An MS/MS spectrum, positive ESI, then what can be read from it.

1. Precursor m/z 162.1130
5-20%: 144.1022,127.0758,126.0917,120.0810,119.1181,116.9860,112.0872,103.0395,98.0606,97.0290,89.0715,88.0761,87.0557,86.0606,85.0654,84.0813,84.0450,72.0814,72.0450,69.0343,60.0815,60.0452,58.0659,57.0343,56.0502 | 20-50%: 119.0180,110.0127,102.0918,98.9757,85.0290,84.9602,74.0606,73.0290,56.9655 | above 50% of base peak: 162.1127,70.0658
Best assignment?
Composition C7H16NO3+; not identified further. Estimated probability 0.95. Eluted at 0.5 min.
Assigned peaks: 162.1127 C7H16NO3+ (precursor); 144.1022 C7H14NO2+ (loss of H2O); 127.0758 C7H11O2+ (loss of H2O + NH3); 126.0917 C7H12NO+ (loss of 2 H2O); 103.0395 C4H7O3+ (loss of C3H9N); 102.0918 C5H12NO+ (loss of C2H4O2); 98.0606 C5H8NO+ (loss of C2H8O2); 88.0761 C4H10NO+ (loss of C3H6O2); 86.0606 C4H8NO+ (loss of C3H8O2); 85.0654 C5H9O+ (loss of C2H7NO2); 85.0290 C4H5O2+ (loss of C3H11NO); 84.0813 C5H10N+ (loss of C2H6O3); 84.0450 C4H6NO+ (loss of C3H10O2); 74.0606 C3H8NO+ (loss of C4H8O2); 73.0290 C3H5O2+ (loss of C4H11NO); 72.0814 C4H10N+ (loss of C3H6O3); 72.0450 C3H6NO+ (loss of C4H10O2); 70.0658 C4H8N+ (loss of C3H8O3); 69.0343 C4H5O+ (loss of C3H11NO2); 60.0815 C3H10N+; 60.0452 C2H6NO+; 58.0659 C3H8N+; 57.0343 C3H5O+; 56.0502 C3H6N+

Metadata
Source given for the study: chemicals
Mass spectrometer: Q Exactive Plus
This injection: time: 45 min; setting: Bench surface; material: phenylacetyl L-glutamine; dose: 1 uM
Study: Swabbing Project Massive Documents data
Repository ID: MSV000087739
